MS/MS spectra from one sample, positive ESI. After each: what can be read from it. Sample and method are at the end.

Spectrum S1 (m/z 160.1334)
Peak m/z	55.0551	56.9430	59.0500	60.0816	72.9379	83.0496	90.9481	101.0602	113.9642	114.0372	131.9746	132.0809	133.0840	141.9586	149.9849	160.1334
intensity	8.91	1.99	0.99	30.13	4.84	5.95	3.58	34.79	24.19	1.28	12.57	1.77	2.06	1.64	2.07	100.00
Ion formula C8H18NO2+; adduct and structure open. Estimated probability 1.00. Eluted at 0.8 min.
Fragment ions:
  55.0551 = C4H7+
  60.0816 = C3H10N+
  83.0496 = C5H7O+ loss of C3H11NO
  101.0602 = C5H9O2+ loss of C3H9N
  160.1334 = precursor

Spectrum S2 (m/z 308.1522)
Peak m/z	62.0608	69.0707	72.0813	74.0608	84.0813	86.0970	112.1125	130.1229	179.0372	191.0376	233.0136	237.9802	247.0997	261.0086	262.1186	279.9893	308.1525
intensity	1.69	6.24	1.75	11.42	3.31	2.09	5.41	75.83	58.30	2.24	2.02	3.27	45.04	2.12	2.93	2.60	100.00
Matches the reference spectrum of Cletoquine. Formula C16H22ClN3O, ion [M+H]+, structure CC(CCCNCCO)Nc1ccnc2cc(Cl)ccc12. A positional isomer or stereoisomer could give the same spectrum. Eluted at 1.5 min.
Fragment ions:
  62.0608 = C2H8NO+
  69.0707 = C5H9+
  74.0608 = C3H8NO+
  84.0813 = C5H10N+
  112.1125 = C7H14N+
  130.1229 = C7H16NO+ (piece *C(C)CCCNCCO)
  179.0372 = C9H8ClN2+ (piece *Nc1ccnc2cc(Cl)ccc12)
  191.0376 = C10H8ClN2+
  247.0997 = C14H16ClN2+ (piece *CCCC(C)Nc1ccnc2cc(Cl)ccc12)
  308.1525 = precursor

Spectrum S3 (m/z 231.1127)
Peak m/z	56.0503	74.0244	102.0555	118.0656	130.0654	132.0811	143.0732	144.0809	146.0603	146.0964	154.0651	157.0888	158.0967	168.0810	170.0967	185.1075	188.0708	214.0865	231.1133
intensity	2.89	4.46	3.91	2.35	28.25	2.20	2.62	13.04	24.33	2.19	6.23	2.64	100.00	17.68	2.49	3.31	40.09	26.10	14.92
Neutral formula C13H14N2O2 ([M+H]+); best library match Tetrahydroharman-3-carboxylic acid, SMILES CC1NC(C(=O)O)Cc2c1[nH]c1ccccc21. (Alkaloids and derivatives > Harmala alkaloids). Eluted at 1.6 min.
Fragment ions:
  56.0503 = C3H6N+
  74.0244 = C2H4NO2+
  102.0555 = C4H8NO2+
  118.0656 = C8H8N+
  130.0654 = C9H8N+ indolylmethyl (quinolinium)
  132.0811 = C9H10N+ loss of C4H5NO2
  144.0809 = C10H10N+ loss of C3H5NO2
  146.0603 = C9H8NO+ loss of C4H7NO
  154.0651 = C11H8N+ loss of C2H7NO2
  158.0967 = C11H12N+ loss of C2H3NO2
  168.0810 = C12H10N+ loss of CH5NO2
  170.0967 = C12H12N+ loss of CH3NO2
  185.1075 = C12H13N2+ loss of CH2O2
  188.0708 = C11H10NO2+ loss of C2H5N
  214.0865 = C13H12NO2+ loss of NH3
  231.1133 = precursor

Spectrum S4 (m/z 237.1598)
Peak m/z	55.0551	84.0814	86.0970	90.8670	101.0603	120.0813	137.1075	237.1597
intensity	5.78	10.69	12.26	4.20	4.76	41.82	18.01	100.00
Ion formula C13H21N2O2+; adduct and structure open. Estimated probability 0.98. Eluted at 1.2 min.
Fragment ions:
  55.0551 = C4H7+
  84.0814 = C5H10N+
  86.0970 = C5H12N+
  101.0603 = C5H9O2+
  120.0813 = C8H10N+
  137.1075 = C8H13N2+
  237.1597 = precursor

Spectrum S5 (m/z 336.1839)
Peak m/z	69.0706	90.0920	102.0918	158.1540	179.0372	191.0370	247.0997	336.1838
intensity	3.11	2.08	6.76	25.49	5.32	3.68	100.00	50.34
C18H26ClN3O, seen as [M+H]+. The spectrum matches Hydroxychloroquine, CCN(CCO)CCCC(C)Nc1ccnc2cc(Cl)ccc12 (MSI level 2). No standard was run, so an isomer is possible. Class: Organoheterocyclic compounds / Quinolines and derivatives. Eluted at 1.3 min.
Fragment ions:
  69.0706 = C5H9+
  90.0920 = C4H12NO+ (piece *N(CC)CCO)
  102.0918 = C5H12NO+ (piece *CN(CC)CCO)
  158.1540 = C9H20NO+ (piece *C(C)CCCN(CC)CCO)
  179.0372 = C9H8ClN2+ (piece *Nc1ccnc2cc(Cl)ccc12)
  191.0370 = C10H8ClN2+
  247.0997 = C14H16ClN2+ (piece *CCCC(C)Nc1ccnc2cc(Cl)ccc12)
  336.1838 = precursor

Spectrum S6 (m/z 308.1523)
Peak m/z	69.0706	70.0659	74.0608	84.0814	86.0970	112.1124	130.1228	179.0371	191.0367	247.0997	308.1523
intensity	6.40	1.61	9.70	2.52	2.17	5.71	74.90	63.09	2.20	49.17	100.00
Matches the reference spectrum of Cletoquine. Formula C16H22ClN3O, ion [M+H]+, structure CC(CCCNCCO)Nc1ccnc2cc(Cl)ccc12. Eluted at 1.0 min.
Fragment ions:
  69.0706 = C5H9+
  74.0608 = C3H8NO+
  84.0814 = C5H10N+
  112.1124 = C7H14N+
  130.1228 = C7H16NO+ (piece *C(C)CCCNCCO)
  179.0371 = C9H8ClN2+ (piece *Nc1ccnc2cc(Cl)ccc12)
  191.0367 = C10H8ClN2+
  247.0997 = C14H16ClN2+ (piece *CCCC(C)Nc1ccnc2cc(Cl)ccc12)
  308.1523 = precursor

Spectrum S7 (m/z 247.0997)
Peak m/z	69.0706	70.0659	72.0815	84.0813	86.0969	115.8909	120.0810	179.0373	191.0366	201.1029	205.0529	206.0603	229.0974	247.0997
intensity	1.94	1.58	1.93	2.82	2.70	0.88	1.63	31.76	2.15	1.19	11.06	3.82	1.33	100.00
Ion C14H16ClN2+, likely [M+H]+ of C14H15ClN2; structure open. Likely class: Quinolines and derivatives. Estimated probability 0.92. Eluted at 1.0 min.
Structure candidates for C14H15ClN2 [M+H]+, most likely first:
  7-chloro-N-pent-4-en-2-ylquinolin-4-amine, C=CCC(C)Nc1ccnc2cc(Cl)ccc12: 0.30
  not listed: 0.70
Fragment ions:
  69.0706 = C5H9+
  70.0659 = C4H8N+
  72.0815 = C4H10N+
  84.0813 = C5H10N+
  86.0969 = C5H12N+
  120.0810 = C8H10N+
  179.0373 = C9H8ClN2+ loss of C5H8
  205.0529 = C11H10ClN2+ loss of C3H6
  206.0603 = C11H11ClN2+•
  247.0997 = precursor

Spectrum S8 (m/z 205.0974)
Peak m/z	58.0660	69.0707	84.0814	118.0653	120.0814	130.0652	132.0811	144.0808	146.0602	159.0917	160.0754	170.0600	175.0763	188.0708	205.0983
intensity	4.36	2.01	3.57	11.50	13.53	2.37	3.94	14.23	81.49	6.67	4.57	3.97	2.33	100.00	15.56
Putatively Tryptophan (C11H12N2O2, [M+H]+): NC(Cc1c[nH]c2ccccc12)C(=O)O The isomer O=C(O)CNCc1c[nH]c2ccccc12 fits about as well. Compound class: Organoheterocyclic compounds / Indoles and derivatives. Eluted at 0.8 min.
Fragment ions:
  118.0653 = C8H8N+ loss of C3H5NO2
  130.0652 = C9H8N+ loss of C2H5NO2
  132.0811 = C9H10N+ loss of C2H3NO2
  144.0808 = C10H10N+ loss of CH3NO2
  146.0602 = C9H8NO+ loss of C2H5NO
  159.0917 = C10H11N2+ loss of CH2O2
  160.0754 = C10H10NO+ loss of CH3NO
  170.0600 = C11H8NO+ loss of H2O + NH3
  188.0708 = C11H10NO2+ loss of NH3
  205.0983 = precursor

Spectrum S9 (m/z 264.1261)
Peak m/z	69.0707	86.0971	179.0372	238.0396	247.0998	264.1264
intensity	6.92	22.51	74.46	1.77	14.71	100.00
C14H18ClN3, seen as [M+H]+. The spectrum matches Didesethyl Chloroquine, CC(CCCN)Nc1ccnc2cc(Cl)ccc12 (MSI level 2). Class: Quinolines and derivatives. Eluted at 1.5 min.
Fragment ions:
  69.0707 = C5H9+
  86.0971 = C5H12N+ (piece *C(C)CCCN)
  179.0372 = C9H8ClN2+ (piece *Nc1ccnc2cc(Cl)ccc12)
  247.0998 = C14H16ClN2+ loss of NH3
  264.1264 = precursor

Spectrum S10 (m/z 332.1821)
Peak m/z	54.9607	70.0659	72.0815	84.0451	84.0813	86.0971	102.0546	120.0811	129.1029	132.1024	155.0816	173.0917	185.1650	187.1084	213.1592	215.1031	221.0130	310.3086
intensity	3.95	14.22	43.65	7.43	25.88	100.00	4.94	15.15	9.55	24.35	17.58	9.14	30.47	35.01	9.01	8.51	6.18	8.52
Ion C14H26N3O6+, likely [M+H]+ of C14H25N3O6; structure open. Estimated probability 0.95. Eluted at 0.8 min.
Fragment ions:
  70.0659 = C4H8N+
  72.0815 = C4H10N+
  84.0451 = C4H6NO+
  84.0813 = C5H10N+
  86.0971 = C5H12N+
  102.0546 = C4H8NO2+
  120.0811 = C8H10N+
  129.1029 = C6H13N2O+
  132.1024 = C6H14NO2+
  155.0816 = C7H11N2O2+
  173.0917 = C7H13N2O3+
  185.1650 = C10H21N2O+
  187.1084 = C8H15N2O3+
  215.1031 = C9H15N2O4+

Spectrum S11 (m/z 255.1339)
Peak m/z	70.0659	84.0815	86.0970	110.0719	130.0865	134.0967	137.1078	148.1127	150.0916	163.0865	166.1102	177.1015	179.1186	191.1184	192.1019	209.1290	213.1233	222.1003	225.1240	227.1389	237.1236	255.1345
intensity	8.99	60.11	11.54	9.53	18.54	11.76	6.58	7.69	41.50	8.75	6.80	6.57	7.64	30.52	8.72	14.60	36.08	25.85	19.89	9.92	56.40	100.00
Ion C12H19N2O4+, likely [M+H]+ of C12H18N2O4; structure open. Estimated probability 0.80. Eluted at 0.7 min.
Structure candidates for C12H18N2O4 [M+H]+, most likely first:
  Pyridosine, Cc1cc(=O)c(O)cn1CCCCC(N)C(=O)O: 0.06
  pyrraline, NC(CCCCn1c(C=O)ccc1CO)C(=O)O: 0.05
  not listed: 0.89
Fragment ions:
  70.0659 = C4H8N+
  84.0815 = C5H10N+
  86.0970 = C5H12N+
  130.0865 = C6H12NO2+
  134.0967 = C9H12N+
  137.1078 = C8H13N2+
  148.1127 = C10H14N+
  150.0916 = C9H12NO+
  163.0865 = C9H11N2O+ loss of C3H8O3
  166.1102 = C9H14N2O+•
  179.1186 = C10H15N2O+ loss of C2H4O3
  191.1184 = C11H15N2O+ loss of CH2O2 + H2O
  192.1019 = C11H14NO2+ loss of CH5NO2
  209.1290 = C11H17N2O2+ loss of CH2O2
  213.1233 = C10H17N2O3+ loss of C2H2O
  222.1003 = C11H14N2O3+•
  225.1240 = C11H17N2O3+ loss of CH2O
  227.1389 = C11H19N2O3+ loss of CO
  237.1236 = C12H17N2O3+ loss of H2O
  255.1345 = precursor

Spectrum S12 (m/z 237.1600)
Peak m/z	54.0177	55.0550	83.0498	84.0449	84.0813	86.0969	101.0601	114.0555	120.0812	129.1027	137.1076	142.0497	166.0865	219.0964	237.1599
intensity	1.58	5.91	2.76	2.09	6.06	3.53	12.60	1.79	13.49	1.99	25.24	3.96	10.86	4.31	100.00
Ion formula probably C13H21N2O2+. Estimated probability 0.82. Eluted at 0.9 min.
Fragment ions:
  55.0550 = C4H7+
  83.0498 = C5H7O+
  84.0449 = C4H6NO+
  84.0813 = C5H10N+
  86.0969 = C5H12N+
  101.0601 = C5H9O2+
  114.0555 = C5H8NO2+
  120.0812 = C8H10N+
  129.1027 = C6H13N2O+
  137.1076 = C8H13N2+
  166.0865 = C9H12NO2+ loss of C4H9N
  237.1599 = precursor

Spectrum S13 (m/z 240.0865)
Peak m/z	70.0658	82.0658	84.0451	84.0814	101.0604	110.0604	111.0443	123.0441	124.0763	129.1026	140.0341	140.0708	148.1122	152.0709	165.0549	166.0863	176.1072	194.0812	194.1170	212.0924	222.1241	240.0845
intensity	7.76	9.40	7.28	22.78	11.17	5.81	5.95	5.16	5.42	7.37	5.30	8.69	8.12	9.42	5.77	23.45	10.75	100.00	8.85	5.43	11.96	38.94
Ion C11H14NO5+, likely [M+H]+ of C11H13NO5; structure open. Estimated probability 0.77. Eluted at 0.7 min.
Fragment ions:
  70.0658 = C4H8N+
  82.0658 = C5H8N+
  84.0451 = C4H6NO+
  84.0814 = C5H10N+
  101.0604 = C5H9O2+
  110.0604 = C6H8NO+
  111.0443 = C6H7O2+
  123.0441 = C7H7O2+
  124.0763 = C7H10NO+
  140.0341 = C6H6NO3+
  140.0708 = C7H10NO2+
  152.0709 = C8H10NO2+ loss of C3H4O3
  165.0549 = C9H9O3+ loss of C2H5NO2
  166.0863 = C9H12NO2+ loss of C2H2O3
  194.0812 = C10H12NO3+ loss of CH2O2
  212.0924 = C10H14NO4+ loss of CO
  240.0845 = precursor

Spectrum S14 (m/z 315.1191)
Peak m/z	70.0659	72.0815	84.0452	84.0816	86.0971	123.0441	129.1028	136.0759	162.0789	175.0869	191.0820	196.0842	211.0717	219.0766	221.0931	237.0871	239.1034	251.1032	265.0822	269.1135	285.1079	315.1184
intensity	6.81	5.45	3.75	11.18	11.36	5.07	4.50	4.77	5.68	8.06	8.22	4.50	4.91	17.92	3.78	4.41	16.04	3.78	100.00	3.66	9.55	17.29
Ion C13H19N2O7+, likely [M+H]+ of C13H18N2O7; structure open. Likely class: Carboxylic acids and derivatives. Estimated probability 0.96. Eluted at 0.8 min.
Structure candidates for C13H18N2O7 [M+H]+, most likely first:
  COC1=C(NC(CO)C(=O)O)C=C(CO)CC1=NCC(=O)O (in silico): 0.11
  not listed: 0.89
Fragment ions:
  70.0659 = C4H8N+
  72.0815 = C4H10N+
  84.0816 = C5H10N+
  86.0971 = C5H12N+
  123.0441 = C7H7O2+
  129.1028 = C6H13N2O+
  136.0759 = C8H10NO+
  175.0869 = C10H11N2O+
  191.0820 = C10H11N2O2+
  211.0717 = C9H11N2O4+
  219.0766 = C11H11N2O3+ loss of C2H8O4
  237.0871 = C11H13N2O4+ loss of C2H6O3
  239.1034 = C11H15N2O4+ loss of C2H4O3
  265.0822 = C12H13N2O5+ loss of CH6O2
  285.1079 = C12H17N2O6+ loss of CH2O
  315.1184 = precursor

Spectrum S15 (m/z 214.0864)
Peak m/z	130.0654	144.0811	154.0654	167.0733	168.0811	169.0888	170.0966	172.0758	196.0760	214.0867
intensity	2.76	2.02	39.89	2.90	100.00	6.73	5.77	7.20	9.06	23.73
Ion formula C13H12NO2+; adduct and structure open. Estimated probability 1.00. Eluted at 1.6 min.
Fragment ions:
  154.0654 = C11H8N+ loss of C2H4O2
  168.0811 = C12H10N+ loss of CH2O2
  170.0966 = C12H12N+ loss of CO2
  172.0758 = C11H10NO+ loss of C2H2O
  196.0760 = C13H10NO+ loss of H2O
  214.0867 = precursor

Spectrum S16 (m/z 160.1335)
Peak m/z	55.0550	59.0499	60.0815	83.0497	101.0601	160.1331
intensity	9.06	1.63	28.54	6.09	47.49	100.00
Ion formula C8H18NO2+; adduct and structure open. Estimated probability 1.00. Eluted at 0.3 min.
Fragment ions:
  55.0550 = C4H7+
  60.0815 = C3H10N+
  83.0497 = C5H7O+ loss of C3H11NO
  101.0601 = C5H9O2+ loss of C3H9N
  160.1331 = precursor

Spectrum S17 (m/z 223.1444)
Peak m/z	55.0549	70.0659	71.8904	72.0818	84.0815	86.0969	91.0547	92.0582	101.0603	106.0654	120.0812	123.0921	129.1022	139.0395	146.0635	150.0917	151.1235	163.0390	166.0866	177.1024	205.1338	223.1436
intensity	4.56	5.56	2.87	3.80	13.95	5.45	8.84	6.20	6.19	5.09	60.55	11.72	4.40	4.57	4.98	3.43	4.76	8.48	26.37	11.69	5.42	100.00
Ion formula C12H19N2O2+; adduct and structure open. Estimated probability 0.95. Eluted at 0.7 min.
Fragment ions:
  55.0549 = C4H7+
  70.0659 = C4H8N+
  72.0818 = C4H10N+
  84.0815 = C5H10N+
  86.0969 = C5H12N+
  91.0547 = C7H7+
  101.0603 = C5H9O2+
  106.0654 = C7H8N+
  120.0812 = C8H10N+
  123.0921 = C7H11N2+
  129.1022 = C6H13N2O+ loss of C6H6O
  150.0917 = C9H12NO+ loss of C3H7NO
  151.1235 = C9H15N2+ loss of C3H4O2
  166.0866 = C9H12NO2+ loss of C3H7N
  177.1024 = C10H13N2O+ loss of C2H6O
  205.1338 = C12H17N2O+ loss of H2O
  223.1436 = precursor

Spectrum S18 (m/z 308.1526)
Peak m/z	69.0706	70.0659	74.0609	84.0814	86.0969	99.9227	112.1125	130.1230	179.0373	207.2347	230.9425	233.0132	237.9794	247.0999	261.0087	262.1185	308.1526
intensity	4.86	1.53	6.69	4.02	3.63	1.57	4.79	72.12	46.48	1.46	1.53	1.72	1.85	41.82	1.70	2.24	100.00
Cletoquine, C16H22ClN3O, [M+H]+, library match (level 2). SMILES OCCNCCCC(C)Nc1ccnc2cc(Cl)ccc12 A positional isomer or stereoisomer could give the same spectrum. Eluted at 1.8 min.
Fragment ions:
  69.0706 = C5H9+
  74.0609 = C3H8NO+
  84.0814 = C5H10N+
  112.1125 = C7H14N+
  130.1230 = C7H16NO+ (piece *C(C)CCCNCCO)
  179.0373 = C9H8ClN2+ (piece *Nc1ccnc2cc(Cl)ccc12)
  247.0999 = C14H16ClN2+ (piece *CCCC(C)Nc1ccnc2cc(Cl)ccc12)
  308.1526 = precursor

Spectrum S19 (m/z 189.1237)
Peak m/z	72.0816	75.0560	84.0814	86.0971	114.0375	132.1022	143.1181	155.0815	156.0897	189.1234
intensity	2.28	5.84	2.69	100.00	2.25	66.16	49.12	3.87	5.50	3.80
Ion C8H17N2O3+, likely [M+H]+ of C8H16N2O3; structure open. Likely class: Carboxylic acids and derivatives. Estimated probability 0.98. Eluted at 0.6 min.
Structure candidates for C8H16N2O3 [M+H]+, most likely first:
  Gly-Ile, CCC(C)C(NC(=O)CN)C(=O)O: 0.16
  Gly-Leu, CC(C)CC(NC(=O)CN)C(=O)O: 0.12
  not listed: 0.72
Fragment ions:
  75.0560 = C2H7N2O+
  86.0971 = C5H12N+
  132.1022 = C6H14NO2+ loss of C2H3NO
  143.1181 = C7H15N2O+ loss of CH2O2
  189.1234 = precursor

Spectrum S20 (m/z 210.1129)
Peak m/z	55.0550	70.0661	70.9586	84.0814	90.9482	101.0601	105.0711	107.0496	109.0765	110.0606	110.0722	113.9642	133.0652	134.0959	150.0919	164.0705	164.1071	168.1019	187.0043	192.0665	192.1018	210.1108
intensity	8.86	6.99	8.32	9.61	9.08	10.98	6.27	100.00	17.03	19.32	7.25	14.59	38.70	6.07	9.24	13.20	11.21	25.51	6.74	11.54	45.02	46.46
Ion C11H16NO3+, likely [M+H]+ of C11H15NO3; structure open. Estimated probability 0.72. Eluted at 0.8 min.
Fragment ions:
  55.0550 = C4H7+
  70.0661 = C4H8N+
  84.0814 = C5H10N+
  101.0601 = C5H9O2+
  105.0711 = C8H9+
  107.0496 = C7H7O+
  110.0606 = C6H8NO+
  133.0652 = C9H9O+ loss of C2H7NO2
  134.0959 = C9H12N+ loss of C2H4O3
  150.0919 = C9H12NO+ loss of C2H4O2
  164.0705 = C9H10NO2+ loss of C2H6O
  164.1071 = C10H14NO+ loss of CH2O2
  168.1019 = C9H14NO2+ loss of C2H2O
  192.1018 = C11H14NO2+ loss of H2O
  210.1108 = precursor

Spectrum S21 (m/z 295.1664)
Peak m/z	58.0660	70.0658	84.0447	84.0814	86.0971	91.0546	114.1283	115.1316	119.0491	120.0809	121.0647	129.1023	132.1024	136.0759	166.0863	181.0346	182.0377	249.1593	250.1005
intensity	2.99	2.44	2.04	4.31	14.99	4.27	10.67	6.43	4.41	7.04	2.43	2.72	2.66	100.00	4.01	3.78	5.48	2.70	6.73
Tentative: H-Tyr-Leu-OH (C15H22N2O4, [M+H]+), c1(CC(N)C(=O)NC(CC(C)C)C(=O)O)ccc(O)cc1, or a close isomer. The isomer H-Tyr-Ile-OH (CCC(C)C(NC(=O)C(N)Cc1ccc(O)cc1)C(=O)O) fits about as well. (Organic acids and derivatives / Carboxylic acids and derivatives). Eluted at 1.3 min.
Fragment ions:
  70.0658 = C4H8N+
  84.0447 = C4H6NO+
  84.0814 = C5H10N+
  86.0971 = C5H12N+
  91.0546 = C7H7+
  119.0491 = C8H7O+
  120.0809 = C8H10N+
  121.0647 = C8H9O+
  129.1023 = C6H13N2O+
  132.1024 = C6H14NO2+
  136.0759 = C8H10NO+
  166.0863 = C9H12NO2+

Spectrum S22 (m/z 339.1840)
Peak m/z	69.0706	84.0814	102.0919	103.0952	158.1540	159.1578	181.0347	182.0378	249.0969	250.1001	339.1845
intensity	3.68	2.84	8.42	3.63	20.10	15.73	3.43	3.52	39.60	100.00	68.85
No annotation. Eluted at 1.4 min.

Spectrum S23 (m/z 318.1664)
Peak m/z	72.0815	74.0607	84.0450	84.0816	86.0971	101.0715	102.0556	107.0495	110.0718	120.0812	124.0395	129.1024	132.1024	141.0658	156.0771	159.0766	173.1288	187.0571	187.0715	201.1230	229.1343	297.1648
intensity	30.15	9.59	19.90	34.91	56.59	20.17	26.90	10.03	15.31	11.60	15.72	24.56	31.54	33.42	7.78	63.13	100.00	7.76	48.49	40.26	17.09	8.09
Ion C13H24N3O6+, likely [M+H]+ of C13H23N3O6; structure open. Estimated probability 0.95. Eluted at 0.7 min.
Fragment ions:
  72.0815 = C4H10N+
  74.0607 = C3H8NO+
  84.0450 = C4H6NO+
  84.0816 = C5H10N+
  86.0971 = C5H12N+
  101.0715 = C4H9N2O+
  102.0556 = C4H8NO2+
  107.0495 = C7H7O+
  110.0718 = C5H8N3+
  120.0812 = C8H10N+
  124.0395 = C6H6NO2+
  129.1024 = C6H13N2O+
  132.1024 = C6H14NO2+
  141.0658 = C6H9N2O2+
  156.0771 = C6H10N3O2+
  159.0766 = C6H11N2O3+
  173.1288 = C8H17N2O2+
  187.0715 = C7H11N2O4+
  201.1230 = C9H17N2O3+

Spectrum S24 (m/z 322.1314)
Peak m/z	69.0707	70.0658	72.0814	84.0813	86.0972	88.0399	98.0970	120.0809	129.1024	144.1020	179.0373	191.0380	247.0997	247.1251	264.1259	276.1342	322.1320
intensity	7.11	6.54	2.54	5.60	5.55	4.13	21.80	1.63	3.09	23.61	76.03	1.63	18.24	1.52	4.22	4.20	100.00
Ion C16H21ClN3O2+, likely [M+H]+ of C16H20ClN3O2; structure open. Likely class: Quinolines and derivatives. Estimated probability 1.00. Eluted at 2.0 min.
Structure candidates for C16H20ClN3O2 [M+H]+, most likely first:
  CC(CCCNC(=O)CO)Nc1ccnc2cc(Cl)ccc12: 0.15
  CC(CCCNCC(=O)O)Nc1ccnc2cc(Cl)ccc12 (in silico): 0.13
  not listed: 0.72
Fragment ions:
  69.0707 = C5H9+
  70.0658 = C4H8N+
  84.0813 = C5H10N+
  86.0972 = C5H12N+
  88.0399 = C3H6NO2+
  98.0970 = C6H12N+
  129.1024 = C6H13N2O+
  144.1020 = C7H14NO2+
  179.0373 = C9H8ClN2+
  247.0997 = C14H16ClN2+ loss of C2H5NO2
  322.1320 = precursor

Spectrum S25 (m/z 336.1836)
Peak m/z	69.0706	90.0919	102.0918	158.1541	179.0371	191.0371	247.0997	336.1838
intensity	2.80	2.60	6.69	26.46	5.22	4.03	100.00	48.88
C18H26ClN3O, seen as [M+H]+. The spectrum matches Hydroxychloroquine, CCN(CCO)CCCC(C)Nc1ccnc2cc(Cl)ccc12 (MSI level 2). Compound class: Quinolines and derivatives. Eluted at 1.8 min.
Fragment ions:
  69.0706 = C5H9+
  90.0919 = C4H12NO+ (piece *N(CC)CCO)
  102.0918 = C5H12NO+ (piece *CN(CC)CCO)
  158.1541 = C9H20NO+ (piece *C(C)CCCN(CC)CCO)
  179.0371 = C9H8ClN2+ (piece *Nc1ccnc2cc(Cl)ccc12)
  191.0371 = C10H8ClN2+
  247.0997 = C14H16ClN2+ (piece *CCCC(C)Nc1ccnc2cc(Cl)ccc12)
  336.1838 = precursor

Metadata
Species: Homo sapiens
MS platform: Q Exactive
Study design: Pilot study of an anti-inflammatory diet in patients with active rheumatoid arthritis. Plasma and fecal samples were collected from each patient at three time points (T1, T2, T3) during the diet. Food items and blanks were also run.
Sample metadata: method: C18 reverse phase, ESI positive, Q Exactive; time: visit T1; material: feces; treatment: anti-inflammatory diet; clinical group: rheumatoid arthritis; extract: methanol-water (1:1)
Study: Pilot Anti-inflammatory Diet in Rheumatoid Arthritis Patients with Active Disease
Tags: rheumatoid arthritis, diet
Accession: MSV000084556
